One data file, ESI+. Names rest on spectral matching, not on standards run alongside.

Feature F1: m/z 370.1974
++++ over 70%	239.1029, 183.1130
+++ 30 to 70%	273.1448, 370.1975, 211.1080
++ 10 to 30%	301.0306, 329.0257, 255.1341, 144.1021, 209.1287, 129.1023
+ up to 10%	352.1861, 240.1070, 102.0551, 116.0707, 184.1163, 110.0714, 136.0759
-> Likely formula C17H27N3O6 ([M+H]+, ion C17H28N3O6+). Elutes at 1.8 min.
Peaks:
- 370.1975 = precursor
- 352.1861 = C17H26N3O5+
- 273.1448 = C12H21N2O5+
- 255.1341 = C12H19N2O4+
- 239.1029 = C11H15N2O4+
- 211.1080 = C10H15N2O3+
- 209.1287 = C11H17N2O2+
- 183.1130 = C9H15N2O2+
- 144.1021 = C7H14NO2+
- 136.0759 = C8H10NO+
- 129.1023 = C6H13N2O+
- 116.0707 = C5H10NO2+
- 110.0714 = C5H8N3+
- 102.0551 = C4H8NO2+

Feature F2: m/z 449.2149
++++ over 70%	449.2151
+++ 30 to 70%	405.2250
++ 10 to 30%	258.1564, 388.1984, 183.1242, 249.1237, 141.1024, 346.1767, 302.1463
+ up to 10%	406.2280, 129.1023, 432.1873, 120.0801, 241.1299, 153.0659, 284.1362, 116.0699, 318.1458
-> Likely formula C20H28N6O6 ([M+H]+, ion C20H29N6O6+). Elutes at 1.7 min.
Peaks:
- 449.2151 = precursor
- 432.1873 = C20H26N5O6+
- 405.2250 = C19H29N6O4+
- 388.1984 = C19H26N5O4+
- 346.1767 = C18H24N3O4+
- 318.1458 = C16H20N3O4+
- 302.1463 = C11H20N5O5+
- 284.1362 = C11H18N5O4+
- 258.1564 = C10H20N5O3+
- 249.1237 = C13H17N2O3+
- 241.1299 = C10H17N4O3+
- 183.1242 = C8H15N4O+
- 153.0659 = C7H9N2O2+
- 141.1024 = C7H13N2O+
- 129.1023 = C6H13N2O+
- 120.0801 = C8H10N+
- 116.0699 = C5H10NO2+

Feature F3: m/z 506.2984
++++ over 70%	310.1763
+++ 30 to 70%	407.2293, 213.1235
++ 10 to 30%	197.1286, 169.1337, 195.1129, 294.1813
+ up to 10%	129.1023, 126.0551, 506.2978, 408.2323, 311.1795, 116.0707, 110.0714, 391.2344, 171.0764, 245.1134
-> Likely formula C25H39N5O6 ([M+H]+, ion C25H40N5O6+). Elutes at 1.6 min.
Peaks:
- 506.2978 = precursor
- 407.2293 = C20H31N4O5+
- 310.1763 = C15H24N3O4+
- 294.1813 = C15H24N3O3+
- 213.1235 = C10H17N2O3+
- 197.1286 = C10H17N2O2+
- 195.1129 = C10H15N2O2+
- 169.1337 = C9H17N2O+
- 129.1023 = C6H13N2O+
- 126.0551 = C6H8NO2+
- 116.0707 = C5H10NO2+
Possible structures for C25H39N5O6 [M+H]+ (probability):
- CC(C)C(N)C(=O)N1CCCC1C(=O)N1CCCC1C(=O)N1CCCC1C(=O)N1CCCC1C(=O)O (in silico) (0.20)
- other (0.80)

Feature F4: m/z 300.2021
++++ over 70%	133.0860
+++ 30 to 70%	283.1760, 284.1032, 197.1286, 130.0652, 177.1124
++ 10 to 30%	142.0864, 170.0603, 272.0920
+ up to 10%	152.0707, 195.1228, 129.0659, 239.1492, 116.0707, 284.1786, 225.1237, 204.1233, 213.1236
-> The ion is C12H30NO7+. Elutes at 1.6 min.
Peaks:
- 283.1760 = C12H27O7+
- 239.1492 = C10H23O6+
- 204.1233 = C9H18NO4+
- 195.1228 = C8H19O5+
- 152.0707 = C8H10NO2+
- 133.0860 = C6H13O3+

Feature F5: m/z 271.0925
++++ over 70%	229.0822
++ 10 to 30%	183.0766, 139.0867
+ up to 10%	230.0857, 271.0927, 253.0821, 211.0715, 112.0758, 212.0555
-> The ion is C11H15N2O6+. Elutes at 1.6 min.
Peaks:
- 271.0927 = precursor
- 229.0822 = C9H13N2O5+
- 183.0766 = C8H11N2O3+
- 139.0867 = C7H11N2O+

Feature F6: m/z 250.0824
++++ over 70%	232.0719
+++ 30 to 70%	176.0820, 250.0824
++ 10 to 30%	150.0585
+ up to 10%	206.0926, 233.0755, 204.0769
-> Likely formula C11H11N3O4 ([M+H]+, ion C11H12N3O4+). Elutes at 1.7 min.
Peaks:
- 250.0824 = precursor
- 232.0719 = C11H10N3O3+
- 206.0926 = C10H12N3O2+
- 176.0820 = C9H10N3O+

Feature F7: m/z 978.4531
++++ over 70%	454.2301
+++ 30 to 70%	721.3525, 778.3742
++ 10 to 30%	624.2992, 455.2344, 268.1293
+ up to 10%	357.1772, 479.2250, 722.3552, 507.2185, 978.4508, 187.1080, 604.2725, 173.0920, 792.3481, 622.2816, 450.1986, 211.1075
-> Unknown. Elutes at 1.7 min.

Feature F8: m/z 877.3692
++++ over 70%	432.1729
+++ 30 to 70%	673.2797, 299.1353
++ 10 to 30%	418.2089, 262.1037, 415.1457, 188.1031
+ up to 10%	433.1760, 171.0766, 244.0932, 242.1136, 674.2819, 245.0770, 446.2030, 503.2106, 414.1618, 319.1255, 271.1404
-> No confident match or formula. Elutes at 1.9 min.

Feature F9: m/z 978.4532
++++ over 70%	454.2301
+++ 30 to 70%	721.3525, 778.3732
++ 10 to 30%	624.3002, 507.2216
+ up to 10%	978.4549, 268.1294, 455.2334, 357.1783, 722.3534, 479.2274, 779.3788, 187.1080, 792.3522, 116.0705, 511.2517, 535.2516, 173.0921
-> No confident match or formula. Elutes at 1.6 min.

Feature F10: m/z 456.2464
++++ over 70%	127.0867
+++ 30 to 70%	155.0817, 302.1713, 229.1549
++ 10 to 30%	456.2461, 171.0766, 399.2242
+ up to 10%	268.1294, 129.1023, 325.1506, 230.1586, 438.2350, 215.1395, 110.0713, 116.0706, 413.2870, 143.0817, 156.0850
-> Likely formula C20H33N5O7 ([M+H]+, ion C20H34N5O7+). Likely class: Polypeptides. Elutes at 1.9 min.
Peaks:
- 456.2461 = precursor
- 438.2350 = C20H32N5O6+
- 399.2242 = C18H31N4O6+
- 325.1506 = C14H21N4O5+
- 302.1713 = C13H24N3O5+
- 268.1294 = C12H18N3O4+
- 229.1549 = C11H21N2O3+
- 215.1395 = C10H19N2O3+
- 171.0766 = C7H11N2O3+
- 155.0817 = C7H11N2O2+
- 129.1023 = C6H13N2O+
- 127.0867 = C6H11N2O+

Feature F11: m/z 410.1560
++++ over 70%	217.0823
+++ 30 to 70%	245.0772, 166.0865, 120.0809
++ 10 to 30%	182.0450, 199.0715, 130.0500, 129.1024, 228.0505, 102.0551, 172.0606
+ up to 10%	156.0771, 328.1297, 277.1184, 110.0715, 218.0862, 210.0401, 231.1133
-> Likely formula C18H23N3O8 ([M+H]+, ion C18H24N3O8+). Elutes at 1.8 min.
Peaks:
- 328.1297 = C17H18N3O4+
- 277.1184 = C14H17N2O4+
- 245.0772 = C9H13N2O6+
- 231.1133 = C13H15N2O2+
- 228.0505 = C9H10NO6+
- 217.0823 = C8H13N2O5+
- 210.0401 = C9H8NO5+
- 199.0715 = C8H11N2O4+
- 182.0450 = C8H8NO4+
- 172.0606 = C7H10NO4+
- 166.0865 = C9H12NO2+
- 156.0771 = C6H10N3O2+
- 130.0500 = C5H8NO3+
- 129.1024 = C6H13N2O+
- 120.0809 = C8H10N+
- 110.0715 = C5H8N3+
- 102.0551 = C4H8NO2+
Possible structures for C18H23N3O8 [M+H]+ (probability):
- Asp-Glu-Phe, NC(CC(=O)O)C(=O)NC(CCC(=O)O)C(=O)NC(Cc1ccccc1)C(=O)O (0.46)
- other (0.54)

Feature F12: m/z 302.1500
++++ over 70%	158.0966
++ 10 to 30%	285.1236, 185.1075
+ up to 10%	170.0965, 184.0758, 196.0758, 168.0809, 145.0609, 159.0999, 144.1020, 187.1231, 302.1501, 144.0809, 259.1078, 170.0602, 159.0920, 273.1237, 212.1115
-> Likely formula C16H19N3O3 ([M+H]+, ion C16H20N3O3+). Elutes at 1.9 min.
Peaks:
- 302.1501 = precursor
- 285.1236 = C16H17N2O3+
- 259.1078 = C14H15N2O3+
- 196.0758 = C13H10NO+
- 187.1231 = C12H15N2+
- 185.1075 = C12H13N2+
- 184.0758 = C12H10NO+
- 170.0965 = C12H12N+
- 170.0602 = C11H8NO+
- 168.0809 = C12H10N+
- 158.0966 = C11H12N+
- 145.0609 = C5H9N2O3+
- 144.1020 = C7H14NO2+
- 144.0809 = C10H10N+
Possible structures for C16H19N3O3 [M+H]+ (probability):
- CC(NC(=O)C1Cc2c([nH]c3ccccc23)C(C)N1)C(=O)O (in silico) (0.16)
- other (0.84)

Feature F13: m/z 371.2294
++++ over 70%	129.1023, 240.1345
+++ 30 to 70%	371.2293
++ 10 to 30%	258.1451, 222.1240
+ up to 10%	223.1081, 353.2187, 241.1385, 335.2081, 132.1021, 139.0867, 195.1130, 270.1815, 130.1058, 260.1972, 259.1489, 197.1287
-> The ion is C17H31N4O5+. Elutes at 1.6 min.
Peaks:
- 371.2293 = precursor
- 353.2187 = C17H29N4O4+
- 335.2081 = C17H27N4O3+
- 258.1451 = C11H20N3O4+
- 240.1345 = C11H18N3O3+
- 223.1081 = C11H15N2O3+
- 222.1240 = C11H16N3O2+
- 139.0867 = C7H11N2O+
- 132.1021 = C6H14NO2+
- 129.1023 = C6H13N2O+

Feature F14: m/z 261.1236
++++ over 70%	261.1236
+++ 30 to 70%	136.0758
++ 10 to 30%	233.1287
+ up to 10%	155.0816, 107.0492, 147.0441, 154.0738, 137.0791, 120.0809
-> Tentative: cyclo(tyrosyl-prolyl) (C14H16N2O3, [M+H]+), O=C1C(Cc2ccc(O)cc2)N=C(O)C2CCCN12, or a close isomer. Elutes at 1.6 min.
Peaks:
- 261.1236 = precursor
- 233.1287 = C13H17N2O2+
- 155.0816 = C7H11N2O2+
- 147.0441 = C9H7O2+
- 136.0758 = C8H10NO+
- 107.0492 = C7H7O+

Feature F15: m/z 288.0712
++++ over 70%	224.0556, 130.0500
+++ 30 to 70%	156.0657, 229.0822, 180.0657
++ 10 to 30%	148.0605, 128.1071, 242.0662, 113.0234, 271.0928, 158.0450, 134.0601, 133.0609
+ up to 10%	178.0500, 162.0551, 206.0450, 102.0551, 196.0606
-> Likely formula C11H13NO8 ([M+H]+, ion C11H14NO8+). Elutes at 1.6 min.
Peaks:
- 242.0662 = C10H12NO6+
- 224.0556 = C10H10NO5+
- 206.0450 = C10H8NO4+
- 196.0606 = C9H10NO4+
- 180.0657 = C9H10NO3+
- 178.0500 = C9H8NO3+
- 162.0551 = C9H8NO2+
- 158.0450 = C6H8NO4+
- 156.0657 = C7H10NO3+
- 148.0605 = C5H10NO4+
- 134.0601 = C8H8NO+
- 130.0500 = C5H8NO3+
- 113.0234 = C5H5O3+
- 102.0551 = C4H8NO2+

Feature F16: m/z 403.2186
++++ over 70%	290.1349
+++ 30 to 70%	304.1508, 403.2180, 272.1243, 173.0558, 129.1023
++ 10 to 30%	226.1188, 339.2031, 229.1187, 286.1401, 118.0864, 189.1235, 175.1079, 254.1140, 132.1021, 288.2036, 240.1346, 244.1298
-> Likely formula C17H30N4O7 ([M+H]+, ion C17H31N4O7+). Elutes at 1.6 min.
Peaks:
- 403.2180 = precursor
- 339.2031 = C16H27N4O4+
- 304.1508 = C12H22N3O6+
- 290.1349 = C11H20N3O6+
- 286.1401 = C12H20N3O5+
- 272.1243 = C11H18N3O5+
- 254.1140 = C11H16N3O4+
- 244.1298 = C10H18N3O4+
- 240.1346 = C11H18N3O3+
- 229.1187 = C10H17N2O4+
- 226.1188 = C10H16N3O3+
- 189.1235 = C8H17N2O3+
- 175.1079 = C7H15N2O3+
- 173.0558 = C6H9N2O4+
- 132.1021 = C6H14NO2+
- 129.1023 = C6H13N2O+
- 118.0864 = C5H12NO2+

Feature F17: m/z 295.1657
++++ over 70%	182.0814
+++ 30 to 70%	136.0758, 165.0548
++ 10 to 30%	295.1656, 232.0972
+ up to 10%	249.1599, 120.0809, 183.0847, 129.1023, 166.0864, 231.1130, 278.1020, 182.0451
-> Likely formula C15H22N2O4 ([M+H]+, ion C15H23N2O4+). Elutes at 1.9 min.
Peaks:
- 295.1656 = precursor
- 249.1599 = C14H21N2O2+
- 232.0972 = C13H14NO3+
- 182.0814 = C9H12NO3+
- 166.0864 = C9H12NO2+
- 165.0548 = C9H9O3+
- 136.0758 = C8H10NO+
- 129.1023 = C6H13N2O+
- 120.0809 = C8H10N+
Possible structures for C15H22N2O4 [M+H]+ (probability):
- H-Leu-Tyr-OH, CC(C)CC(N)C(=O)NC(Cc1ccc(O)cc1)C(=O)O (0.08)
- Ile-Tyr, CCC(C)C(N)C(=O)NC(Cc1ccc(O)cc1)C(=O)O (0.07)
- 2-(6-aminohexanoylamino)-3-(4-hydroxyphenyl)propanoic acid, NCCCCCC(=O)NC(Cc1ccc(O)cc1)C(=O)O (0.05)
- other (0.80)

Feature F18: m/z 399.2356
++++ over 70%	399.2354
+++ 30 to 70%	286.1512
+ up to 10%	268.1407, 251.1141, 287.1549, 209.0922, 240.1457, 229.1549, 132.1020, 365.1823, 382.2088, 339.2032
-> Likely formula C17H30N6O5 ([M+H]+, ion C17H31N6O5+). Elutes at 1.8 min.
Peaks:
- 399.2354 = precursor
- 286.1512 = C11H20N5O4+
- 268.1407 = C11H18N5O3+
- 251.1141 = C11H15N4O3+
- 209.0922 = C10H13N2O3+

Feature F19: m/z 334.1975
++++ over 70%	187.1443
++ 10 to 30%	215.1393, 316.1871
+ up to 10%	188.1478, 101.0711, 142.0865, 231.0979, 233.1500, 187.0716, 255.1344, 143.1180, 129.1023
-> Likely formula C14H27N3O6 ([M+H]+, ion C14H28N3O6+). Likely class: Polypeptides. Elutes at 1.6 min.
Peaks:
- 316.1871 = C14H26N3O5+
- 215.1393 = C10H19N2O3+
- 187.1443 = C9H19N2O2+
- 101.0711 = C4H9N2O+
Possible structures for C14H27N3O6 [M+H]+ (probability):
- Thr-Leu-Thr, CC(C)CC(NC(=O)C(N)C(C)O)C(=O)NC(C(=O)O)C(C)O (0.19)
- Thr-Ile-Thr, CCC(C)C(NC(=O)C(N)C(C)O)C(=O)NC(C(=O)O)C(C)O (0.11)
- other (0.70)

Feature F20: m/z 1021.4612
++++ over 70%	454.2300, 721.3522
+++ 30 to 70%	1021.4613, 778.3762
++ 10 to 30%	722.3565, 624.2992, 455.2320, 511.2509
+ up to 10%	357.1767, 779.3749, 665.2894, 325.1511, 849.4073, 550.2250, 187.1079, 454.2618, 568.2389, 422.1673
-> No confident match or formula. Elutes at 1.7 min.

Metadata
Species: Mucilaginibacter sp. OK098
Mass spectrometer: Q Exactive
Preparation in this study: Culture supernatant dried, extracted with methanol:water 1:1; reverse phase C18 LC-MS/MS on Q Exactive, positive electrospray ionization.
Sample: medium: R2A; strain: Mucilaginibacter sp. OK098; extract: methanol-water (1:1); material: culture supernatant; method: C18 reverse phase, positive mode, Q Exactive
Title: Populus trees 153 microbial isolates
